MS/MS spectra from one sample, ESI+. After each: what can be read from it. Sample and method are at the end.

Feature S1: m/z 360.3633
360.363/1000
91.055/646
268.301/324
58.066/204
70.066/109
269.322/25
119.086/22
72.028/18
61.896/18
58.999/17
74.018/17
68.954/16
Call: [M]+ of C25H46N: Cetalkonium, CCCCCCCCCCCCCCCC[N+](C)(C)Cc1ccccc1, or an isomer much like it. Likely class: Benzene and substituted derivatives. Retention time: 998 s.
Structure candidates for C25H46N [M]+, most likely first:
Cetalkonium, CCCCCCCCCCCCCCCC[N+](C)(C)Cc1ccccc1: 96%
none of these: 4%
Peaks:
58.066 C3H8N+
70.066 C4H8N+
91.055 C7H7+
268.301 C18H38N+
360.363 C25H46N+ (precursor)

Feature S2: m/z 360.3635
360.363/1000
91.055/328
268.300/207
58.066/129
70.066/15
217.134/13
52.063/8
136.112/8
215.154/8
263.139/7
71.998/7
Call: [M]+ of C25H46N: Cetalkonium, CCCCCCCCCCCCCCCC[N+](C)(C)Cc1ccccc1, or an isomer much like it. Likely class: Benzene and substituted derivatives. Retention time: 1018 s.
Structure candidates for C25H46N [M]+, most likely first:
Cetalkonium, CCCCCCCCCCCCCCCC[N+](C)(C)Cc1ccccc1: 96%
none of these: 4%
Peaks:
58.066 C3H8N+
70.066 C4H8N+
91.055 C7H7+
268.300 C18H38N+
360.363 C25H46N+ (precursor)

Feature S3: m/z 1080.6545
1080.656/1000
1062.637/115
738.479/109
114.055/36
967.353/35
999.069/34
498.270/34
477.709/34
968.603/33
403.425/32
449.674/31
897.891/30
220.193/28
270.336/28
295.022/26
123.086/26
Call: No confident match or formula. Retention time: 1070 s.

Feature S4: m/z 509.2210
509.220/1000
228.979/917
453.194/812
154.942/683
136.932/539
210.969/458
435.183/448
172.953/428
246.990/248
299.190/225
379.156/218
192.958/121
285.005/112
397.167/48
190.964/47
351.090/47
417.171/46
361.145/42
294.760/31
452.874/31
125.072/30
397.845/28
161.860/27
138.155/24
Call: Not annotated. Retention time: 1234 s.

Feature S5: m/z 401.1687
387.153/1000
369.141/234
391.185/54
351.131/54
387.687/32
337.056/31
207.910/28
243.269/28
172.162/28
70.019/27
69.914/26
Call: Unknown. Retention time: 1235 s.

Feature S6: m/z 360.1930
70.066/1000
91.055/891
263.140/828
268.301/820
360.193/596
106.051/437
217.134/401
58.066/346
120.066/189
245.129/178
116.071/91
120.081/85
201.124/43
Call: Ion C19H26N3O4+, likely [M+H]+ of C19H25N3O4; structure open. Retention time: 1255 s.
Structure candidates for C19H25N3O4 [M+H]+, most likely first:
Pro-Pro-Phe, O=C(O)C(Cc1ccccc1)NC(=O)C1CCCN1C(=O)C1CCCN1: 8%
Pro-Phe-Pro, O=C(NC(Cc1ccccc1)C(=O)N1CCCC1C(=O)O)C1CCCN1: 6%
none of these: 86%
Peaks:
58.066 C3H8N+
70.066 C4H8N+
91.055 C7H7+
106.051 C3H8NO3+
116.071 C5H10NO2+
120.066 C4H10NO3+
120.081 C8H10N+
201.124 C9H17N2O3+
217.134 C13H17N2O+
245.129 C14H17N2O2+
263.140 C14H19N2O3+
360.193 C19H26N3O4+ (precursor)

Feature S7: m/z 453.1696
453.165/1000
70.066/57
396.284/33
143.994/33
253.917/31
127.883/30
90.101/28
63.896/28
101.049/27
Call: Unassigned. Retention time: 1260 s.

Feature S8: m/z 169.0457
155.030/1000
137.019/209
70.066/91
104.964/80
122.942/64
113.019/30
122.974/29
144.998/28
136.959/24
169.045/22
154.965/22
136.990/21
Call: Unassigned. Retention time: 1262 s.

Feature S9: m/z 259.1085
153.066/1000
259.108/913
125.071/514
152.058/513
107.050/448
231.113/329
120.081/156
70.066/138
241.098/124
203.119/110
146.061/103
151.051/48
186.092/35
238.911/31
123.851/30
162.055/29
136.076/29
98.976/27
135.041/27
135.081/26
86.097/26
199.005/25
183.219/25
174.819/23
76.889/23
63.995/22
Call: Ion C14H15N2O3+, likely [M+H]+ of C14H14N2O3; structure open. Likely class: Carboxylic acids and derivatives. Retention time: 1290 s.
Structure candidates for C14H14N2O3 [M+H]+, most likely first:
O=C1NC(Cc2ccc(O)cc2)C(=O)N2CCC=C12: 56%
none of these: 44%
Peaks:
70.066 C4H8N+
107.050 C7H7O+
120.081 C8H10N+
125.071 C6H9N2O+
146.061 C9H8NO+
151.051 C7H7N2O2+
152.058 C7H8N2O2+•
153.066 C7H9N2O2+
203.119 C12H15N2O+
231.113 C13H15N2O2+
241.098 C14H13N2O2+
259.108 C14H15N2O3+ (precursor)

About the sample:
Organism: Bacillus amyloliquefaciens
Acquired on: Q Exactive
Preparation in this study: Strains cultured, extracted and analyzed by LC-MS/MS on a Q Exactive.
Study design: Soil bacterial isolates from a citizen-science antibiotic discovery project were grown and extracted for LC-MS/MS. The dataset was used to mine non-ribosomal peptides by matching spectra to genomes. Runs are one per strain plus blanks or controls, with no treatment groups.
This injection: strain: GZYCT-4
Project: Tiny Earth JGI strains Batch 1
